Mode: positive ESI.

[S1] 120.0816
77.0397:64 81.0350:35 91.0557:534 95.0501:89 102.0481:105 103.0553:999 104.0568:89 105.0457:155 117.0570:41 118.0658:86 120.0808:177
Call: The ion is C8H10N+. May be an in-source fragment. (p = 0.91). Retention time: 0.5 min.
Annotated peaks: 120.0808: C8H10N+ precursor; 103.0553: C8H7+ (loss of NH3); 91.0557: C7H7+ (loss of CH3N); 77.0397: C6H5+ (loss of C2H5N)

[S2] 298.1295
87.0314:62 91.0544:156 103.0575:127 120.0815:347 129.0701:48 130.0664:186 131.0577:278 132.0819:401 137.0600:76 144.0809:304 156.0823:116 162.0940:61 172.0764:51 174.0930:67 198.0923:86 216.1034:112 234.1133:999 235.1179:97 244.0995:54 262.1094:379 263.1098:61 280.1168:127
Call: C14H20NO6+; most likely C14H19NO6 as [M+H]+. No structure assigned. (p = 0.98). Retention time: 0.5 min.
Candidates for C14H19NO6 [M+H]+, with the chance of each: O=C(O)C(Cc1ccccc1)NCC1(O)OCC(O)C1O: 28%; O=CC(NC(Cc1ccccc1)C(=O)O)C(O)C(O)CO (in silico): 5%; O=C(O)C(Cc1ccccc1)N=CC(O)C(O)C(O)CO (in silico): 3%; other: 64%
Annotated peaks: 262.1094: C14H16NO4+ (loss of 2 H2O); 234.1133: C13H16NO3+ (loss of CH2O2 + H2O); 216.1034: C13H14NO2+ (loss of CH6O4); 198.0923: C13H12NO+; 174.0930: C11H12NO+; 172.0764: C11H10NO+; 156.0823: C11H10N+; 144.0809: C10H10N+; 137.0600: C8H9O2+; 132.0819: C9H10N+; 130.0664: C9H8N+; 129.0701: C10H9+; 120.0815: C8H10N+; 91.0544: C7H7+

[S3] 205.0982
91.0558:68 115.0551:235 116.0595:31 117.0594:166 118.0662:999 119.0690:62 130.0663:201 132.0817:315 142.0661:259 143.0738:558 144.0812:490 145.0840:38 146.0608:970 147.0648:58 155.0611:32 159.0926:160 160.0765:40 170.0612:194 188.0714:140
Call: C11H12N2O2, seen as [M+H]+. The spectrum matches Tryptophan, c12ccccc1[nH]cc2CC(N)C(=O)O (MSI level 2). Retention time: 0.8 min.
Annotated peaks: 188.0714: C11H10NO2+ (loss of NH3); 170.0612: C11H8NO+ (loss of H2O + NH3); 159.0926: C10H11N2+ tryptophan immonium; 146.0608: C9H8NO+ (loss of C2H5NO); 144.0812: C10H10N+ (loss of CH3NO2); 143.0738: C10H9N+•; 142.0661: C10H8N+ (loss of CH5NO2); 132.0817: C9H10N+ (loss of C2H3NO2); 130.0663: C9H8N+ indolylmethyl (quinolinium); 118.0662: C8H8N+ (loss of C3H5NO2); 115.0551: C9H7+ (loss of C2H6N2O2)

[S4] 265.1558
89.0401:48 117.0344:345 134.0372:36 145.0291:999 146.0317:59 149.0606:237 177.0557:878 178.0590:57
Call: C14H20N2O3, seen as [M+H]+. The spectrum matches Feruloylputrescine, COc1cc(C=CC(=O)NCCCCN)ccc1O (MSI level 2). Retention time: 1.0 min.
Annotated peaks: 177.0557: C10H9O3+ feruloyl acylium; 149.0606: C9H9O2+; 145.0291: C9H5O2+; 117.0344: C8H5O+; 89.0401: C7H5+

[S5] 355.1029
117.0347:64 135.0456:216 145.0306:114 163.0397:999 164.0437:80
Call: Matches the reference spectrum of Chlorogenic Acid. Formula C16H18O9, ion [M+H]+, structure C1(O)(C(=O)O)CC(O)C(O)C(OC(=O)C=Cc2ccc(O)c(O)c2)C1. Could also be Cryptochlorogenic acid (O=C(C=Cc1ccc(O)c(O)c1)OC1C(O)CC(O)(C(=O)O)CC1O). Retention time: 3.0 min.
Annotated peaks: 163.0397: C9H7O3+; 135.0456: C8H7O2+; 117.0347: C8H5O+

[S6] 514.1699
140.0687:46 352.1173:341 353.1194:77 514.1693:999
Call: C24H29NNaO10+; most likely C24H29NO10 as [M+Na]+. No structure assigned. This ion alone may not settle the call. (p = 0.92). Retention time: 3.1 min.
Annotated peaks: 514.1693: C24H29NNaO10+ precursor; 352.1173: C18H19NNaO5+; 140.0687: C5H11NNaO2+

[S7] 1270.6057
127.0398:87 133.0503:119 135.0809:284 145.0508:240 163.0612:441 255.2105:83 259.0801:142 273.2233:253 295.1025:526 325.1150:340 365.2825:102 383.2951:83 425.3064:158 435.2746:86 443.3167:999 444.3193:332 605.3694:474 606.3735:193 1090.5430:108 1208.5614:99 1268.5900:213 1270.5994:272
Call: The ion is C58H96NO29+. (p = 0.95). Retention time: 3.9 min.
Candidates for C58H95NO29 [M+H]+, with the chance of each: Esculeoside A, CC(=O)OC1CC(COC2OC(CO)C(O)C(O)C2O)CNC12OC1CC3C4CCC5CC(OC6OC(CO)C(OC7OC(CO)C(O)C(OC8OCC(O)C(O)C8O)C7OC7OC(CO)C(O)C(O)C7O)C(O)C6O)CCC5(C)C4CCC3(C)C1C2C: 30%; CC(=O)OC1C(OC2OC(CO)C(O)C(O)C2O)C(C)CNC12OC1CC3C4CCC5CC(OC6OC(CO)C(OC7OC(CO)C(O)C(OC8OCC(O)C(O)C8O)C7OC7OC(CO)C(O)C(O)C7O)C(O)C6O)CCC5(C)C4CCC3(C)C1C2C: 4%; other: 66%
Annotated peaks: 1270.5994: C58H96NO29+ precursor; 443.3167: C28H43O4+; 425.3064: C28H41O3+; 383.2951: C26H39O2+; 325.1150: C12H21O10+; 273.2233: C19H29O+; 163.0612: C6H11O5+; 145.0508: C6H9O4+; 135.0809: C9H11O+; 133.0503: C5H9O4+; 127.0398: C6H7O3+

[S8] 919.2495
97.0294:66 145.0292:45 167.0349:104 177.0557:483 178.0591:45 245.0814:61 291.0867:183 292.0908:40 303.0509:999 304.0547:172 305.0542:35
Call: The ion is C42H47O23+. Likely class: Flavonoids. (p = 1.00). Retention time: 4.2 min.
Annotated peaks: 303.0509: C15H11O7+; 245.0814: C14H13O4+; 177.0557: C10H9O3+; 167.0349: C8H7O4+; 145.0292: C9H5O2+; 97.0294: C5H5O2+

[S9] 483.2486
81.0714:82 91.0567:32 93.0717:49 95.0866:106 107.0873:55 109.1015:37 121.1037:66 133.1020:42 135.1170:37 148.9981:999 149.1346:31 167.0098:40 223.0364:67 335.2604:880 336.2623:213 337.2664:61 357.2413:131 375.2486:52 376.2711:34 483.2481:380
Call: C23H41NaO7P+; most likely C23H41O7P as [M+Na]+. No structure assigned. (p = 0.99). Retention time: 7.0 min.
Candidates for C23H41O7P [M+Na]+, with the chance of each: CCC=CCC=CCC=CCCCCCCCC(=O)OCC(O)COP(=O)(O)OCC: 43%; CCC=CCC=CCC=CCCCCCCCC(=O)OC(CO)COP(=O)(O)OCC (in silico): 3%; other: 54%
Annotated peaks: 483.2481: C23H41NaO7P+ precursor; 335.2604: C21H35O3+; 223.0364: C5H13NaO6P+; 148.9981: C2H7NaO4P+; 133.1020: C10H13+; 95.0866: C7H11+; 81.0714: C6H9+

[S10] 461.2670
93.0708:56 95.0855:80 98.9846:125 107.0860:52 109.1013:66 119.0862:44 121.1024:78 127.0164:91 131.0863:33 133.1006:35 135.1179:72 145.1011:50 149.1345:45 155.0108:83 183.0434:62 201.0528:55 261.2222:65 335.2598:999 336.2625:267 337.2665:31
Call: C23H42O7P+; most likely C23H41O7P as [M+H]+. No structure assigned. Likely class: Glycerophospholipids. (p = 1.00). Retention time: 7.0 min.
Candidates for C23H41O7P [M+H]+, with the chance of each: CCC=CCC=CCC=CCCCCCCCC(=O)OCC(O)COP(=O)(O)OCC: 44%; CCC=CCC=CCC=CCCCCCCCC(=O)OC(CO)COP(=O)(O)OCC (in silico): 4%; other: 52%
Annotated peaks: 335.2598: C21H35O3+; 261.2222: C18H29O+; 201.0528: C5H14O6P+; 183.0434: C5H12O5P+; 155.0108: C3H8O5P+; 145.1011: C11H13+; 135.1179: C10H15+; 127.0164: C2H8O4P+; 121.1024: C9H13+; 119.0862: C9H11+; 109.1013: C8H13+; 107.0860: C8H11+; 98.9846: H4O4P+; 95.0855: C7H11+; 93.0708: C7H9+

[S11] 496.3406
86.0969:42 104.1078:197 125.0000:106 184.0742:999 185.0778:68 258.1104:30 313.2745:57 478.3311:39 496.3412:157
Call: LPC 16:0, C24H50NO7P, [M+H]+; lysophosphatidylcholine by its class-specific fragments. Retention time: 7.0 min.
Annotated peaks: 496.3412: C24H51NO7P+ precursor; 313.2745: C19H37O3+; 184.0742: C5H15NO4P+; 125.0000: C2H6O4P+; 104.1078: C5H14NO+; 86.0969: C5H12N+

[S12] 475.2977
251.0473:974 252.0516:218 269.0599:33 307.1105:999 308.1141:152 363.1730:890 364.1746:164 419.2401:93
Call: C28H44O4P+; most likely C28H43O4P as [M+H]+. No structure assigned. Likely class: Organic phosphoric acids and derivatives. (p = 0.90). Retention time: 8.1 min.
Candidates for C28H43O4P [M+H]+, with the chance of each: bis(2,4-ditert-butylphenyl) hydrogen phosphate, CC(C)(C)c1ccc(OP(=O)(O)Oc2ccc(C(C)(C)C)cc2C(C)(C)C)c(C(C)(C)C)c1: 30%; bis(2,6-ditert-butylphenyl) hydrogen phosphate, CC(C)(C)c1cccc(C(C)(C)C)c1OP(=O)(O)Oc1c(C(C)(C)C)cccc1C(C)(C)C: 7%; CC(C)(C)CC(C)(C)c1ccc(OP(=O)(O)Oc2ccc(C(C)(C)CC(C)(C)C)cc2)cc1: 4%; bis(3,5-ditert-butylphenyl) hydrogen phosphate, CC(C)(C)c1cc(OP(=O)(O)Oc2cc(C(C)(C)C)cc(C(C)(C)C)c2)cc(C(C)(C)C)c1: 3%; other: 56%
Annotated peaks: 363.1730: C20H28O4P+; 307.1105: C16H20O4P+; 251.0473: C12H12O4P+

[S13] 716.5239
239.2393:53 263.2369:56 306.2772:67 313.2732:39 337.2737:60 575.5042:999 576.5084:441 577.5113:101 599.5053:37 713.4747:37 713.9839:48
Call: [M+H]+ of PE 34:2, C39H74NO8P (rule-based lipid annotation). Retention time: 9.8 min.
Annotated peaks: 239.2393: C16H31O+

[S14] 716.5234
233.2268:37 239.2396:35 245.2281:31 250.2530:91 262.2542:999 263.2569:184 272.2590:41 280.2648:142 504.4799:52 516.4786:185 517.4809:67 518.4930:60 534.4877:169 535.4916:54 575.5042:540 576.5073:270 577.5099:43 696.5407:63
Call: Level 3: PE 34:2 | C39H74NO8P | [M+H]+. Retention time: 9.9 min.
Annotated peaks: 504.4799: C33H62NO2+; 280.2648: C18H34NO+; 272.2590: C16H34NO2+; 262.2542: C18H32N+

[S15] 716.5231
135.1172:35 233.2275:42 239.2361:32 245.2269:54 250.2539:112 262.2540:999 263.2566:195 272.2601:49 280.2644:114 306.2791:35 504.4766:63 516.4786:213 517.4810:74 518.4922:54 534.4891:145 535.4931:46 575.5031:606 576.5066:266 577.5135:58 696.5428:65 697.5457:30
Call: Lipid: PE 34:2 (C39H74NO8P, [M+H]+). Only the total of carbons and double bonds is known. Retention time: 9.9 min.
Annotated peaks: 534.4891: C34H64NO3+; 280.2644: C18H34NO+; 272.2601: C16H34NO2+; 262.2540: C18H32N+; 250.2539: C17H32N+; 245.2269: C18H29+; 233.2275: C17H29+

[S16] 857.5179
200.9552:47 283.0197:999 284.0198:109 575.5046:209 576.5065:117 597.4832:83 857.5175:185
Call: C43H79NaO13P+; most likely C43H79O13P as [M+Na]+. No structure assigned. (p = 0.99). Retention time: 10.0 min.
Annotated peaks: 857.5175: C43H79NaO13P+ precursor; 283.0197: C6H13NaO9P+

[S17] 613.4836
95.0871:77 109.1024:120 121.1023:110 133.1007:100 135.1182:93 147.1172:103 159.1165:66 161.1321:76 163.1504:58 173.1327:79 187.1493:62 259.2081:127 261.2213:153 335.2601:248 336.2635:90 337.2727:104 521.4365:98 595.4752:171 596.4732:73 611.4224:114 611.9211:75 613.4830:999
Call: C39H65O5+; most likely C39H64O5 as [M+H]+. No structure assigned. Likely class: Glycerolipids. (p = 0.93). Retention time: 10.1 min.
Annotated peaks: 613.4830: C39H65O5+ precursor; 595.4752: C39H63O4+ (loss of H2O); 521.4365: C36H57O2+ (loss of C3H8O3); 335.2601: C21H35O3+; 259.2081: C18H27O+; 187.1493: C14H19+; 173.1327: C13H17+; 147.1172: C11H15+; 135.1182: C10H15+; 121.1023: C9H13+; 109.1024: C8H13+

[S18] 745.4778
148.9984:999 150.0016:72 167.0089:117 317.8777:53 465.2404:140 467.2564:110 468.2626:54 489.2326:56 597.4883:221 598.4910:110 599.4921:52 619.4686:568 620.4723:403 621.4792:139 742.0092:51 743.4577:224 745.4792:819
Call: C41H71NaO8P+; most likely C41H71O8P as [M+Na]+. No structure assigned. (p = 0.94). Retention time: 11.2 min.
Candidates for C41H71O8P [M+Na]+, with the chance of each: CCC=CCC=CCC=CCCCCCCCC(=O)OC(COC(=O)CCCCCCCC=CCC=CCCCCC)COP(=O)(O)OCC: 30%; other: 70%
Annotated peaks: 745.4792: C41H71NaO8P+ precursor; 597.4883: C37H66NaO4+; 465.2404: C23H39NaO6P+; 167.0089: C2H9NaO5P+; 148.9984: C2H7NaO4P+

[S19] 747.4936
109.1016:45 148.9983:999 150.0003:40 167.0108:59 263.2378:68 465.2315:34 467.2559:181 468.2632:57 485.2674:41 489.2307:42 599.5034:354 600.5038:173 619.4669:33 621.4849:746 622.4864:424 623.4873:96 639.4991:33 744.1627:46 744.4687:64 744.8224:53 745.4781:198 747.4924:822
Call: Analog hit: PG 36:4 | [M+Na]+ | delta -46.0055 | -CH2O2. (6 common, 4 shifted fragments) Formula C41H73O8P, [M+Na]+. The link is tentative. Retention time: 12.9 min.
Annotated peaks: 747.4924: C41H73NaO8P+ precursor; 599.5034: C37H68NaO4+; 467.2559: C23H41NaO6P+; 148.9983: C2H7NaO4P+

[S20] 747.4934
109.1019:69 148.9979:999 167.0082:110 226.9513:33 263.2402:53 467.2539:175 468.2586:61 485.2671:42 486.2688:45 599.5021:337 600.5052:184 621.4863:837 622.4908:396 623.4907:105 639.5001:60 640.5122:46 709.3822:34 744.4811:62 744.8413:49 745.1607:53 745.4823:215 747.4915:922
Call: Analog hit: PG 36:4 | [M+Na]+ | delta -46.0055 | -CH2O2. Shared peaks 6, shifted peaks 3. That gives C41H73O8P ([M+Na]+). The link is tentative. Retention time: 12.9 min.
Annotated peaks: 747.4915: C41H73NaO8P+ precursor; 599.5021: C37H68NaO4+; 148.9979: C2H7NaO4P+

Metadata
Source: Solanum lycopersicum
MS platform: maXis
Treatment: fresh
Method: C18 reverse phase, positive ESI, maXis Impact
Extract: ethanol-water (19:1)
Origin: USA
Strain: cherry tomato
Setting: Farmer's Market
Material: tomato fruit
Study: Sytem wide MS class 2018 Food group 2 tomato
